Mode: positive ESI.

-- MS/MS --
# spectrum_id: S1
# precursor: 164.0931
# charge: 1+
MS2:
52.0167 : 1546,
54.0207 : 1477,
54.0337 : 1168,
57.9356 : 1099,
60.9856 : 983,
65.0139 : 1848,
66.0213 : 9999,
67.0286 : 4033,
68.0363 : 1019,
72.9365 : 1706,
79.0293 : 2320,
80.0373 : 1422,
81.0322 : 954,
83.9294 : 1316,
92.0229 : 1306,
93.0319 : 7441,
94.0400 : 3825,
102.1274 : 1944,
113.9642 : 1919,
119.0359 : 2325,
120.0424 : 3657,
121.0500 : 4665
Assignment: Level 3: C7H9N5 | [M+H]+ | 6-dimethylaminopurine or isomer | CN(C)c1ncnc2[nH]cnc12. (Organoheterocyclic compounds / Imidazopyrimidines). It comes off at 75 s.
Fragment ions: m/z 65.0139 C3HN2+ loss of C4H9N3 | m/z 66.0213 C3H2N2+• | m/z 67.0286 C3H3N2+ loss of C4H7N3 | m/z 79.0293 C4H3N2+ loss of C3H7N3 | m/z 80.0373 C4H4N2+• | m/z 93.0319 C4H3N3+• | m/z 94.0400 C4H4N3+ loss of C3H6N2 | m/z 119.0359 C5H3N4+ loss of C2H7N | m/z 120.0424 C5H4N4+• | m/z 121.0500 C5H5N4+ loss of C2H5N

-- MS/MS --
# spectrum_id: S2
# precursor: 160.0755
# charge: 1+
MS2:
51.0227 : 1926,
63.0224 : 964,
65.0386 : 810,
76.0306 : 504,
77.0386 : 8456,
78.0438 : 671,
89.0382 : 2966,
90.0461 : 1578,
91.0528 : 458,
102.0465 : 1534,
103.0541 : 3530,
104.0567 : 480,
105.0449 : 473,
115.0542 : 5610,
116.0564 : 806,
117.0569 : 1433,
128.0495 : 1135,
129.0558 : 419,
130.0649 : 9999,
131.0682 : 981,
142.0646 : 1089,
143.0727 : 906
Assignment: Likely formula C10H9NO ([M+H]+, ion C10H10NO+). (p = 0.99). It comes off at 81 s.
Fragment ions: m/z 51.0227 C4H3+ loss of C6H7NO | m/z 63.0224 C5H3+ loss of C5H7NO | m/z 65.0386 C5H5+ loss of C5H5NO | m/z 77.0386 C6H5+ loss of C4H5NO | m/z 89.0382 C7H5+ loss of C3H5NO | m/z 90.0461 C7H6+• | m/z 102.0465 C8H6+• | m/z 103.0541 C8H7+ loss of C2H3NO | m/z 115.0542 C9H7+ loss of CH3NO | m/z 128.0495 C9H6N+ loss of CH4O | m/z 130.0649 C9H8N+ loss of CH2O | m/z 142.0646 C10H8N+ loss of H2O

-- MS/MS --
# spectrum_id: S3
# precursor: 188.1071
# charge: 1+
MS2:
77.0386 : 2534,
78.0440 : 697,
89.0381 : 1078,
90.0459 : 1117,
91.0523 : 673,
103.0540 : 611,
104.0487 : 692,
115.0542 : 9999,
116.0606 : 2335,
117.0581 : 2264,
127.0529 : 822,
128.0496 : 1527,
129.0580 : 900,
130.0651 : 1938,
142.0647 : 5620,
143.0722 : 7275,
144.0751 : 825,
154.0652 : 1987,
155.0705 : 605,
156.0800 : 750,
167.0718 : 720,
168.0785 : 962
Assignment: Likely formula C12H13NO ([M+H]+, ion C12H14NO+). (p = 0.99). It comes off at 116 s.
Candidates for C12H13NO [M+H]+, with the chance of each: 3-quinolin-4-ylpropan-1-ol, OCCCc1ccnc2ccccc12: 43% | not listed: 57%
Fragment ions: m/z 77.0386 C6H5+ loss of C6H9NO | m/z 89.0381 C7H5+ loss of C5H9NO | m/z 90.0459 C7H6+• | m/z 103.0540 C8H7+ loss of C4H7NO | m/z 104.0487 C7H6N+ loss of C5H8O | m/z 115.0542 C9H7+ loss of C3H7NO | m/z 128.0496 C9H6N+ loss of C3H8O | m/z 130.0651 C9H8N+ loss of C3H6O | m/z 142.0647 C10H8N+ loss of C2H6O | m/z 143.0722 C10H9N+• | m/z 154.0652 C11H8N+ loss of CH6O | m/z 156.0800 C11H10N+ loss of CH4O

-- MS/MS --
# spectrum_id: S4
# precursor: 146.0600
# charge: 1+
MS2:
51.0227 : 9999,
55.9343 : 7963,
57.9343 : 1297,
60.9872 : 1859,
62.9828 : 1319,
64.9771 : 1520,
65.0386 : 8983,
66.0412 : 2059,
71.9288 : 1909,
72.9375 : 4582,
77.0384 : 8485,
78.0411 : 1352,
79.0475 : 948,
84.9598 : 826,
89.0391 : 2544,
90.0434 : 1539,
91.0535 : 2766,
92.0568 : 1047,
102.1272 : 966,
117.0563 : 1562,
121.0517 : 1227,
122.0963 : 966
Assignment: Composition C9H8NO+; not identified further. (p = 0.99). It comes off at 134 s.
Fragment ions: m/z 51.0227 C4H3+ loss of C5H5NO | m/z 65.0386 C5H5+ loss of C4H3NO | m/z 77.0384 C6H5+ loss of C3H3NO | m/z 89.0391 C7H5+ loss of C2H3NO | m/z 91.0535 C7H7+ loss of C2HNO | m/z 117.0563 C8H7N+• | m/z 121.0517 C7H7NO+•

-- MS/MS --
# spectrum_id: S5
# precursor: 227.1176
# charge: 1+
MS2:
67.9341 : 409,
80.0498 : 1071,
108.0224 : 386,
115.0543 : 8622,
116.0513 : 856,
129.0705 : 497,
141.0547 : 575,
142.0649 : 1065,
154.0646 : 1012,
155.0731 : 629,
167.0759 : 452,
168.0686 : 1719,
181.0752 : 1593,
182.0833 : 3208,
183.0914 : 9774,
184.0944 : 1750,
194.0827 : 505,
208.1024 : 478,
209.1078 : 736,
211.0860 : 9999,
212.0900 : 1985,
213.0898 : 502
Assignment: Composition C14H15N2O+; not identified further. (p = 1.00). It comes off at 177 s.
Fragment ions: m/z 80.0498 C5H6N+ loss of C9H9NO | m/z 115.0543 C9H7+ loss of C5H8N2O | m/z 129.0705 C10H9+ loss of C4H6N2O | m/z 142.0649 C10H8N+ loss of C4H7NO | m/z 154.0646 C11H8N+ loss of C3H7NO | m/z 168.0686 C11H8N2+• | m/z 181.0752 C12H9N2+ loss of C2H6O | m/z 182.0833 C12H10N2+• | m/z 183.0914 C12H11N2+ loss of C2H4O | m/z 209.1078 C14H13N2+ loss of H2O | m/z 211.0860 C13H11N2O+ loss of CH4

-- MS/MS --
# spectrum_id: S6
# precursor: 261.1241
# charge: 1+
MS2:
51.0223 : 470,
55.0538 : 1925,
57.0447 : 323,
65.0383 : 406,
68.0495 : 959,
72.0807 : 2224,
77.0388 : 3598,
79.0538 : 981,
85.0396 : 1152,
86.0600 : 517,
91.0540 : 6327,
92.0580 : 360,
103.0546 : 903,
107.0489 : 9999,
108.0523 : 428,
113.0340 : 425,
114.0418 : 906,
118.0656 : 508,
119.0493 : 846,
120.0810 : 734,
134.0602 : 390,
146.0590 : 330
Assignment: Likely formula C14H16N2O3 ([M+H]+, ion C14H17N2O3+). (p = 0.98). It comes off at 181 s.
Fragment ions: m/z 51.0223 C4H3+ | m/z 55.0538 C4H7+ | m/z 65.0383 C5H5+ loss of C9H12N2O3 | m/z 68.0495 C4H6N+ loss of C10H11NO3 | m/z 72.0807 C4H10N+ loss of C10H7NO3 | m/z 77.0388 C6H5+ loss of C8H12N2O3 | m/z 79.0538 C6H7+ loss of C8H10N2O3 | m/z 85.0396 C3H5N2O+ loss of C11H12O2 | m/z 86.0600 C4H8NO+ loss of C10H9NO2 | m/z 91.0540 C7H7+ loss of C7H10N2O3 | m/z 103.0546 C8H7+ loss of C6H10N2O3 | m/z 107.0489 C7H7O+ loss of C7H10N2O2 | m/z 113.0340 C4H5N2O2+ loss of C10H12O | m/z 118.0656 C8H8N+ loss of C6H9NO3 | m/z 119.0493 C8H7O+ loss of C6H10N2O2 | m/z 120.0810 C8H10N+ loss of C6H7NO3

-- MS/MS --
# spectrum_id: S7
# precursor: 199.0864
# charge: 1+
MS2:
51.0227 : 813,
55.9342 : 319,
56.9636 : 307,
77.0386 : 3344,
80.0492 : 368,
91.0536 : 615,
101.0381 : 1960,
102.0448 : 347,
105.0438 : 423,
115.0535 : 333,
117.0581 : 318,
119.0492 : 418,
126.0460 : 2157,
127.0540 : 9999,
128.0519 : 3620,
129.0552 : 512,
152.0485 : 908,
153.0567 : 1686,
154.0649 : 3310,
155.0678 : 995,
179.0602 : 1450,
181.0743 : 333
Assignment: Likely formula C12H10N2O ([M+H]+, ion C12H11N2O+). (p = 0.99). It comes off at 184 s.
Fragment ions: m/z 51.0227 C4H3+ loss of C8H8N2O | m/z 77.0386 C6H5+ loss of C6H6N2O | m/z 91.0536 C7H7+ loss of C5H4N2O | m/z 101.0381 C8H5+ loss of C4H6N2O | m/z 105.0438 C6H5N2+ loss of C6H6O | m/z 119.0492 C8H7O+ loss of C4H4N2 | m/z 126.0460 C10H6+• | m/z 127.0540 C10H7+ loss of C2H4N2O | m/z 152.0485 C11H6N+ loss of CH5NO | m/z 153.0567 C11H7N+• | m/z 154.0649 C11H8N+ loss of CH3NO

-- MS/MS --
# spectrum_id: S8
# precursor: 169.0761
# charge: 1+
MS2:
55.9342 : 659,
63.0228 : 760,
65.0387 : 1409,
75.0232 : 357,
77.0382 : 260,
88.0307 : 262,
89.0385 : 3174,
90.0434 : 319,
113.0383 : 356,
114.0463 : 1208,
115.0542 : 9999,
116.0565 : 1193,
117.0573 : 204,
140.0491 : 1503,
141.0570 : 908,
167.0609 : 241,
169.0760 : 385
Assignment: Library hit: Norharman; C11H8N2; [M+H]+; c1cccc2c1[nH]c1cnccc12. No standard was run, so an isomer is possible. Compound class: Organoheterocyclic compounds > Indoles and derivatives. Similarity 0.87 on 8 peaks. It comes off at 186 s.
Fragment ions: m/z 63.0228 C5H3+ loss of C6H6N2 | m/z 89.0385 C7H5+ loss of C4H4N2 | m/z 114.0463 C9H6+• | m/z 115.0542 C9H7+ loss of C2H2N2 | m/z 140.0491 C10H6N+ loss of CH3N | m/z 169.0760 C11H9N2+ precursor

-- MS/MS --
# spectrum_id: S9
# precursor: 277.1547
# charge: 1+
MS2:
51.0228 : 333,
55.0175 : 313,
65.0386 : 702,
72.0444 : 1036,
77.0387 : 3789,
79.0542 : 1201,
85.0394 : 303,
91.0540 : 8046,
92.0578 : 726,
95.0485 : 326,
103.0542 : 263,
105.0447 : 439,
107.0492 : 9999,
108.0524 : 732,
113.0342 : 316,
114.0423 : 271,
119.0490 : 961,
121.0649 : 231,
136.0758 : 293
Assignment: Formula C15H20N2O3, ion [M+H]+. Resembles Cyclo(Tyr-Leu) (C(C)(C)CC1NC(=O)C(Cc2ccc(O)cc2)NC1=O) but not peak for peak; possibly an isomer. Class: Organic acids and derivatives > Carboxylic acids and derivatives. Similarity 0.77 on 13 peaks. It comes off at 187 s.
Fragment ions: m/z 72.0444 C3H6NO+ | m/z 77.0387 C6H5+ | m/z 79.0542 C6H7+ loss of C9H14N2O3 | m/z 85.0394 C3H5N2O+ loss of C12H16O2 | m/z 91.0540 C7H7+ loss of C8H14N2O3 | m/z 103.0542 C8H7+ loss of C7H14N2O3 | m/z 107.0492 C7H7O+ loss of C8H14N2O2 | m/z 113.0342 C4H5N2O2+ loss of C11H16O | m/z 119.0490 C8H7O+ loss of C7H14N2O2 | m/z 121.0649 C8H9O+ loss of C7H12N2O2 | m/z 136.0758 C8H10NO+ loss of C7H11NO2

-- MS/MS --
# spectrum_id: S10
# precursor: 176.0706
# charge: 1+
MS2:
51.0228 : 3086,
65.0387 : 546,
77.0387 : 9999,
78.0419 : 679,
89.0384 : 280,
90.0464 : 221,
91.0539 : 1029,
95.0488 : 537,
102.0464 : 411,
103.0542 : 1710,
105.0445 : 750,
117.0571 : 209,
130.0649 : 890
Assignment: Composition C10H10NO2+; not identified further. Likely class: Indoles and derivatives. (p = 1.00). It comes off at 226 s.
Fragment ions: m/z 51.0228 C4H3+ loss of C6H7NO2 | m/z 65.0387 C5H5+ loss of C5H5NO2 | m/z 77.0387 C6H5+ loss of C4H5NO2 | m/z 91.0539 C7H7+ loss of C3H3NO2 | m/z 95.0488 C6H7O+ loss of C4H3NO | m/z 103.0542 C8H7+ loss of C2H3NO2 | m/z 130.0649 C9H8N+ loss of CH2O2

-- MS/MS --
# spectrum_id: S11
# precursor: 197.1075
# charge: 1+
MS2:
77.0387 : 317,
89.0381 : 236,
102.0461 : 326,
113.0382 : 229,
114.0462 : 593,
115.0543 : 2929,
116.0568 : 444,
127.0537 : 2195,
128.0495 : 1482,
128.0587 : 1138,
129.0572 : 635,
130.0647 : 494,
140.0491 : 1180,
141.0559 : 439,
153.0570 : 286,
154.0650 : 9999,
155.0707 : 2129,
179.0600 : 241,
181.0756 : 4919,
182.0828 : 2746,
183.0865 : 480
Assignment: Likely formula C13H12N2 ([M+H]+, ion C13H13N2+). (p = 0.98). It comes off at 229 s.
Candidates for C13H12N2 [M+H]+, with the chance of each: Ethylbeta-carboline, CCc1nccc2c1[nH]c1ccccc12: 44% | not listed: 56%
Fragment ions: m/z 115.0543 C9H7+ loss of C4H6N2 | m/z 127.0537 C10H7+ loss of C3H6N2 | m/z 128.0495 C9H6N+ loss of C4H7N | m/z 130.0647 C9H8N+ loss of C4H5N | m/z 140.0491 C10H6N+ loss of C3H7N | m/z 154.0650 C11H8N+ loss of C2H5N | m/z 181.0756 C12H9N2+ loss of CH4 | m/z 182.0828 C12H10N2+•

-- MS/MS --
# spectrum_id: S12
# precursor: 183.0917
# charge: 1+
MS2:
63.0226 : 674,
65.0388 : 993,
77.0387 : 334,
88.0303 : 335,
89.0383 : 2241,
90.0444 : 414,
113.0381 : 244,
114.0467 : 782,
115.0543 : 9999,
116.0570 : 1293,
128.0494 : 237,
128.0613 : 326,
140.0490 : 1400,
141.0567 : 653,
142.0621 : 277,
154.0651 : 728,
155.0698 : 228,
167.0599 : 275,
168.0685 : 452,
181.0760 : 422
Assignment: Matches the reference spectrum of Harman. Formula C12H10N2, ion [M+H]+, structure Cc1nccc2c1[nH]c1ccccc12. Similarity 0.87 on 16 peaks. It comes off at 252 s.
Fragment ions: m/z 63.0226 C5H3+ loss of C7H8N2 | m/z 65.0388 C5H5+ loss of C7H6N2 | m/z 89.0383 C7H5+ loss of C5H6N2 | m/z 113.0381 C9H5+ loss of C3H6N2 | m/z 115.0543 C9H7+ loss of C3H4N2 | m/z 140.0490 C10H6N+ loss of C2H5N | m/z 154.0651 C11H8N+ loss of CH3N | m/z 167.0599 C11H7N2+ loss of CH4

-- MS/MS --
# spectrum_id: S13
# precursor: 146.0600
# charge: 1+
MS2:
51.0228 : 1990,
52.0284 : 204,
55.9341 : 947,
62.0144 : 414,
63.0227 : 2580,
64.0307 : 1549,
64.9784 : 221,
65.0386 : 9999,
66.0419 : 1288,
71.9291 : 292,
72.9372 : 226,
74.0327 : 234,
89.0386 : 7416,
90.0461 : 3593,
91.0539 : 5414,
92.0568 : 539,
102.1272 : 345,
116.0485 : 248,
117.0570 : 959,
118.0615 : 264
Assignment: Composition C9H8NO+; not identified further. (p = 1.00). It comes off at 257 s.
Fragment ions: m/z 51.0228 C4H3+ loss of C5H5NO | m/z 63.0227 C5H3+ loss of C4H5NO | m/z 64.0307 C5H4+• | m/z 65.0386 C5H5+ loss of C4H3NO | m/z 89.0386 C7H5+ loss of C2H3NO | m/z 90.0461 C7H6+• | m/z 91.0539 C7H7+ loss of C2HNO

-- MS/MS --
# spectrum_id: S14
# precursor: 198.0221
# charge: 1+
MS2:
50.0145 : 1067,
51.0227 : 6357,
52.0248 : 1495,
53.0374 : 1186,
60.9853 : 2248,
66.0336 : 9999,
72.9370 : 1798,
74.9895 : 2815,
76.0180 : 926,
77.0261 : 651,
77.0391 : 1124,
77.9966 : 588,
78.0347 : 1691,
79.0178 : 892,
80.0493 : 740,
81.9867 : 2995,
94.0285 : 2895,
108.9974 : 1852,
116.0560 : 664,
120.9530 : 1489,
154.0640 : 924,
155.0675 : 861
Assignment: Likely formula C8H7NO3S ([M+H]+, ion C8H8NO3S+). Likely class: Pyridines and derivatives. (p = 0.94). It comes off at 269 s.
Candidates for C8H7NO3S [M+H]+, with the chance of each: 6-methylsulfanylcarbonylpyridine-2-carboxylic acid, CSC(=O)c1cccc(C(=O)O)n1 (in silico): 13% | not listed: 87%
Fragment ions: m/z 50.0145 C4H2+• | m/z 51.0227 C4H3+ loss of C4H5NO3S | m/z 66.0336 C4H4N+ loss of C4H4O3S | m/z 74.9895 C2H3OS+ loss of C6H5NO2 | m/z 77.0391 C6H5+ loss of C2H3NO3S | m/z 77.9966 C4NO+ loss of C4H8O2S | m/z 79.0178 C5H3O+ loss of C3H5NO2S | m/z 80.0493 C5H6N+ loss of C3H2O3S | m/z 81.9867 C4H2S+• | m/z 94.0285 C5H4NO+ loss of C3H4O2S | m/z 108.9974 C5H3NS+•

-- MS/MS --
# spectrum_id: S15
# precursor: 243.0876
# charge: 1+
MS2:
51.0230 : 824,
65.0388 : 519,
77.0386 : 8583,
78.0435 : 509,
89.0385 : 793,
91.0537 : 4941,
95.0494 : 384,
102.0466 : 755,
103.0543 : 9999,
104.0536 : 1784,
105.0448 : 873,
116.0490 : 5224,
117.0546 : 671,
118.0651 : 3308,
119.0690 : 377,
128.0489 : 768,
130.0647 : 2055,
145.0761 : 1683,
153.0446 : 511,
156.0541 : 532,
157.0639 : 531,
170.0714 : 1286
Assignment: Neutral formula C12H10N4O2 ([M+H]+); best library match lumichrome, SMILES Cc1cc2nc3nc(O)nc(O)c3nc2cc1C. Compound class: Organoheterocyclic compounds / Pteridines and derivatives. It comes off at 272 s.
Fragment ions: m/z 51.0230 C4H3+ loss of C8H8N4O2 | m/z 65.0388 C5H5+ loss of C7H6N4O2 | m/z 77.0386 C6H5+ phenyl | m/z 89.0385 C7H5+ loss of C5H6N4O2 | m/z 91.0537 C7H7+ loss of C5H4N4O2 | m/z 103.0543 C8H7+ loss of C4H4N4O2 | m/z 105.0448 C6H5N2+ loss of C6H6N2O2 | m/z 116.0490 C8H6N+ loss of C4H5N3O2 | m/z 118.0651 C8H8N+ loss of C4H3N3O2 | m/z 128.0489 C9H6N+ loss of C3H5N3O2 | m/z 130.0647 C9H8N+ loss of C3H3N3O2 | m/z 145.0761 C9H9N2+ loss of C3H2N2O2 | m/z 170.0714 C10H8N3+ loss of C2H3NO2

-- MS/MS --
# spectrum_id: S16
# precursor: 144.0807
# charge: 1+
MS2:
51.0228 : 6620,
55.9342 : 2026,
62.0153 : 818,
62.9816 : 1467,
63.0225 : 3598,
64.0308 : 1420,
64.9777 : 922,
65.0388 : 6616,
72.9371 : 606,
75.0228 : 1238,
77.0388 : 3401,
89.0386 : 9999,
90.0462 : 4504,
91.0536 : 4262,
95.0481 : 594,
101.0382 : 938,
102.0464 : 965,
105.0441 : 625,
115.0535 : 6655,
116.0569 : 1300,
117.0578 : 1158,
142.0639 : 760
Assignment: Composition C10H10N+; not identified further. Likely class: Quinolines and derivatives. (p = 1.00). It comes off at 279 s.
Fragment ions: m/z 51.0228 C4H3+ loss of C6H7N | m/z 63.0225 C5H3+ loss of C5H7N | m/z 64.0308 C5H4+• | m/z 65.0388 C5H5+ loss of C5H5N | m/z 77.0388 C6H5+ loss of C4H5N | m/z 89.0386 C7H5+ loss of C3H5N | m/z 90.0462 C7H6+• | m/z 91.0536 C7H7+ loss of C3H3N | m/z 101.0382 C8H5+ loss of C2H5N | m/z 115.0535 C9H7+ loss of CH3N

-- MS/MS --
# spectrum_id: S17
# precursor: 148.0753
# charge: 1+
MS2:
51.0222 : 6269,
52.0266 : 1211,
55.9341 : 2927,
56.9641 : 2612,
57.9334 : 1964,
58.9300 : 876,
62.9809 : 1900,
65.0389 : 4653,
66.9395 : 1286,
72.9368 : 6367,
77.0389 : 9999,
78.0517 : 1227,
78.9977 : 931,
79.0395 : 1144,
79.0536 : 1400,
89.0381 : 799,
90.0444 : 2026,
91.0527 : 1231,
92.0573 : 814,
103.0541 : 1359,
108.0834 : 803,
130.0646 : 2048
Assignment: Likely formula C9H9NO ([M+H]+, ion C9H10NO+). (p = 0.92). It comes off at 282 s.
Fragment ions: m/z 51.0222 C4H3+ loss of C5H7NO | m/z 65.0389 C5H5+ loss of C4H5NO | m/z 77.0389 C6H5+ loss of C3H5NO | m/z 79.0536 C6H7+ loss of C3H3NO | m/z 89.0381 C7H5+ loss of C2H5NO | m/z 103.0541 C8H7+ loss of CH3NO | m/z 130.0646 C9H8N+ loss of H2O

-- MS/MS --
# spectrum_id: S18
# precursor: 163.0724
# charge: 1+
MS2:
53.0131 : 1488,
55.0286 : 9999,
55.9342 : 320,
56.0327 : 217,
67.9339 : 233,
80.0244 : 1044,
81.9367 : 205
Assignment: Ion formula probably C6H7N6+. (p = 0.58). It comes off at 304 s.
Candidates for C6H6N6 [M+H]+, with the chance of each: 1,3,5-triazinane-1,3,5-tricarbonitrile, N#CN1CN(C#N)CN(C#N)C1: 21% | N-[4,6-bis(methylideneamino)-1,3,5-triazin-2-yl]methanimine, C=Nc1nc(N=C)nc(N=C)n1: 4% | not listed: 75%
Fragment ions: m/z 53.0131 C2HN2+ loss of C4H6N4 | m/z 55.0286 C2H3N2+ loss of C4H4N4 | m/z 80.0244 C3H2N3+ loss of C3H5N3

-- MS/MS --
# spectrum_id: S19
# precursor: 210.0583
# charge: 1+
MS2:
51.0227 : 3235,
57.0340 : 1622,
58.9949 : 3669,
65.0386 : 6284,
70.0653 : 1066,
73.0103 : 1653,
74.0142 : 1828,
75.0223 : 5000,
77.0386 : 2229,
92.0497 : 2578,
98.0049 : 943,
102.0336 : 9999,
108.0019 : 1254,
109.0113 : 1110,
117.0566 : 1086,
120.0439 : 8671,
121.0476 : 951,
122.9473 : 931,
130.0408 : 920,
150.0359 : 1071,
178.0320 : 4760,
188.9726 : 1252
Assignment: Composition C10H12NO2S+; not identified further. (p = 1.00). It comes off at 324 s.
Fragment ions: m/z 51.0227 C4H3+ loss of C6H9NO2S | m/z 57.0340 C3H5O+ loss of C7H7NOS | m/z 58.9949 C2H3S+ loss of C8H9NO2 | m/z 65.0386 C5H5+ loss of C5H7NO2S | m/z 70.0653 C4H8N+ loss of C6H4O2S | m/z 73.0103 C3H5S+ loss of C7H7NO2 | m/z 77.0386 C6H5+ loss of C4H7NO2S | m/z 92.0497 C6H6N+ loss of C4H6O2S | m/z 98.0049 C4H4NS+ loss of C6H8O2 | m/z 102.0336 C7H4N+ loss of C3H8O2S | m/z 108.0019 C6H4S+• | m/z 109.0113 C6H5S+ loss of C4H7NO2 | m/z 117.0566 C8H7N+• | m/z 120.0439 C7H6NO+ loss of C3H6OS | m/z 178.0320 C9H8NOS+ loss of CH4O

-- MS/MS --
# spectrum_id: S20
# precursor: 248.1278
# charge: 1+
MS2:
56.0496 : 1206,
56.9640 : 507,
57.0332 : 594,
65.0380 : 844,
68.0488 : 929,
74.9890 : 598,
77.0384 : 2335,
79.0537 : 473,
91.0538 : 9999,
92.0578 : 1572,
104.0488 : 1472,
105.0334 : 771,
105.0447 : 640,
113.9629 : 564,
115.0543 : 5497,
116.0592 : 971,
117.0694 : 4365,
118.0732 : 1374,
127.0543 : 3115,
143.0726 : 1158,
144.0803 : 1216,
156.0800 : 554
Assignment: Likely formula C14H17NO3 ([M+H]+, ion C14H18NO3+). (p = 0.93). It comes off at 334 s.
Fragment ions: m/z 56.0496 C3H6N+ loss of C11H12O3 | m/z 57.0332 C3H5O+ loss of C11H13NO2 | m/z 65.0380 C5H5+ loss of C9H13NO3 | m/z 68.0488 C4H6N+ loss of C10H12O3 | m/z 77.0384 C6H5+ loss of C8H13NO3 | m/z 79.0537 C6H7+ loss of C8H11NO3 | m/z 91.0538 C7H7+ loss of C7H11NO3 | m/z 104.0488 C7H6N+ loss of C7H12O3 | m/z 105.0334 C7H5O+ loss of C7H13NO2 | m/z 115.0543 C9H7+ loss of C5H11NO3 | m/z 117.0694 C9H9+ loss of C5H9NO3 | m/z 127.0543 C10H7+ loss of C4H11NO3 | m/z 143.0726 C10H9N+• | m/z 144.0803 C10H10N+ loss of C4H8O3 | m/z 156.0800 C11H10N+ loss of C3H8O3

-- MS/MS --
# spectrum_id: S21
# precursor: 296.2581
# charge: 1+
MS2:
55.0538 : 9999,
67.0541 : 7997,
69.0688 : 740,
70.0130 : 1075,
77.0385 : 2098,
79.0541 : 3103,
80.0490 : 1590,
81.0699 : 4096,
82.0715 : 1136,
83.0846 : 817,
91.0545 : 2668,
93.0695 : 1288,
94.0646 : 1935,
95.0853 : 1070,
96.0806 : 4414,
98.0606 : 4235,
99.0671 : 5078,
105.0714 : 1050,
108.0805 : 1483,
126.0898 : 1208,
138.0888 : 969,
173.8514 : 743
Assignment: Likely formula C18H33NO2 ([M+H]+, ion C18H34NO2+). (p = 0.92). It comes off at 389 s.
Fragment ions: m/z 55.0538 C4H7+ | m/z 67.0541 C5H7+ | m/z 69.0688 C5H9+ | m/z 77.0385 C6H5+ | m/z 79.0541 C6H7+ | m/z 80.0490 C5H6N+ | m/z 81.0699 C6H9+ | m/z 83.0846 C6H11+ | m/z 91.0545 C7H7+ | m/z 93.0695 C7H9+ | m/z 94.0646 C6H8N+ | m/z 95.0853 C7H11+ | m/z 96.0806 C6H10N+ | m/z 98.0606 C5H8NO+ loss of C13H26O | m/z 108.0805 C7H10N+ loss of C11H24O2

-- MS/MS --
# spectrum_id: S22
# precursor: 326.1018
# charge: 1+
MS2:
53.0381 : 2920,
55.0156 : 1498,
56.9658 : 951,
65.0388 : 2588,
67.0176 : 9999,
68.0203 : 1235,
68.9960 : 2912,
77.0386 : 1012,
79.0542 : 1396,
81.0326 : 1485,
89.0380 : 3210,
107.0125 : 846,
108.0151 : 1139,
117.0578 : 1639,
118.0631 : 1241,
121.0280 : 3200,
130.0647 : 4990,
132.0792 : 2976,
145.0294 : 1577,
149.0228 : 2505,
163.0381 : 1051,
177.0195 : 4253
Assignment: Likely formula C18H15NO5 ([M+H]+, ion C18H16NO5+). (p = 0.93). It comes off at 409 s.
Fragment ions: m/z 53.0381 C4H5+ | m/z 65.0388 C5H5+ | m/z 67.0176 C4H3O+ | m/z 68.9960 C3HO2+ | m/z 77.0386 C6H5+ | m/z 79.0542 C6H7+ | m/z 81.0326 C5H5O+ | m/z 89.0380 C7H5+ | m/z 117.0578 C8H7N+• | m/z 121.0280 C7H5O2+ | m/z 130.0647 C9H8N+ loss of C9H8O5 | m/z 149.0228 C8H5O3+ loss of C10H11NO2 | m/z 163.0381 C9H7O3+ loss of C9H9NO2

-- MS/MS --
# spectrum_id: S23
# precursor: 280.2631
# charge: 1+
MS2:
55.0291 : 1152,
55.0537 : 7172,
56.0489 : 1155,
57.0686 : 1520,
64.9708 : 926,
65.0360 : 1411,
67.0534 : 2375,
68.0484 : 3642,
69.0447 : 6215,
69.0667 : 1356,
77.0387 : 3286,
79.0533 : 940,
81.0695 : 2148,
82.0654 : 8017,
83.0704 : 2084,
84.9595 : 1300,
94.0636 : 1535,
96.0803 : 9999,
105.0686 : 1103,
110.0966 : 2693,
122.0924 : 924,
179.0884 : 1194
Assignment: Composition C18H34NO+; not identified further. (p = 0.99). It comes off at 421 s.
Fragment ions: m/z 55.0537 C4H7+ | m/z 56.0489 C3H6N+ | m/z 67.0534 C5H7+ | m/z 68.0484 C4H6N+ | m/z 77.0387 C6H5+ | m/z 79.0533 C6H7+ | m/z 81.0695 C6H9+ loss of C12H25NO | m/z 82.0654 C5H8N+ loss of C13H26O | m/z 96.0803 C6H10N+ loss of C12H24O | m/z 110.0966 C7H12N+ loss of C11H22O

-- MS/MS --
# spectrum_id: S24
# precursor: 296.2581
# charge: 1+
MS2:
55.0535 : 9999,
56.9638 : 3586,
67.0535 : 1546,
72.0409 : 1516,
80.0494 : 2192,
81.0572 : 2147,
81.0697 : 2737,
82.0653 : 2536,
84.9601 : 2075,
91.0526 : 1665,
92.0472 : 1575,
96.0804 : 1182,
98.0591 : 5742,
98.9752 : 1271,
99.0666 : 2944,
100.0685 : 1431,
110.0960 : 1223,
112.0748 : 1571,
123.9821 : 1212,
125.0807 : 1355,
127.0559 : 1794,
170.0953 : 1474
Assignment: Composition C18H34NO2+; not identified further. (p = 0.98). It comes off at 433 s.
Candidates for C18H35NO3 [M+H-H2O]+, with the chance of each: N-palmitoylglycine, CCCCCCCCCCCCCCCC(=O)NCC(=O)O: 7% | not listed: 93%
Fragment ions: m/z 55.0535 C4H7+ | m/z 67.0535 C5H7+ | m/z 80.0494 C5H6N+ | m/z 81.0697 C6H9+ | m/z 82.0653 C5H8N+ | m/z 96.0804 C6H10N+ | m/z 98.0591 C5H8NO+ loss of C13H26O | m/z 110.0960 C7H12N+ loss of C11H22O2 | m/z 112.0748 C6H10NO+ loss of C12H24O

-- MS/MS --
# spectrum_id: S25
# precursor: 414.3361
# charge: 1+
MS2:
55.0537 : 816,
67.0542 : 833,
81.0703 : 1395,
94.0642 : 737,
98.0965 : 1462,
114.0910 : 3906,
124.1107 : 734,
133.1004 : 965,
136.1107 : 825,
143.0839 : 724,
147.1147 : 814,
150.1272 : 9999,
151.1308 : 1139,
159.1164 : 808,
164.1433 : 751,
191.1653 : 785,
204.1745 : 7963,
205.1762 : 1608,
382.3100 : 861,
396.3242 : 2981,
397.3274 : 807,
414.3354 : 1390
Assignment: Likely formula C27H43NO2 ([M+H]+, ion C27H44NO2+). Likely class: Steroids and steroid derivatives. (p = 0.76). It comes off at 445 s.
Candidates for C27H43NO2 [M+H]+, with the chance of each: CC1CCC2C(C)C3C(CC4C5CC=C6CC(O)CCC6(C)C5CCC43C)[N+]2([O-])C1 (in silico): 10% | Rubijervine, CC1CCC2C(C)C3C(CC4C5CC=C6CC(O)CCC6(C)C5CC(O)C43C)N2C1: 6% | not listed: 84%
Fragment ions: m/z 55.0537 C4H7+ | m/z 67.0542 C5H7+ | m/z 81.0703 C6H9+ | m/z 94.0642 C6H8N+ | m/z 98.0965 C6H12N+ | m/z 114.0910 C6H12NO+ | m/z 133.1004 C10H13+ | m/z 150.1272 C10H16N+ | m/z 159.1164 C12H15+ | m/z 164.1433 C11H18N+ | m/z 204.1745 C14H22N+ | m/z 382.3100 C26H40NO+ loss of CH4O | m/z 396.3242 C27H42NO+ loss of H2O | m/z 414.3354 C27H44NO2+ precursor

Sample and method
Listed for the study as a whole: bacterial community associated with wheatgrass, Agropyron cristatum
Mass spectrometer: Agilent iFunnel 6550 Q-ToF LC/MS System
Study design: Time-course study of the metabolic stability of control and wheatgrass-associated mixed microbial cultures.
Material: mixed microbial culture
Study: Metabolic output from Wheatgrass Mixed Microbial Culture
Keywords: stability, MMC
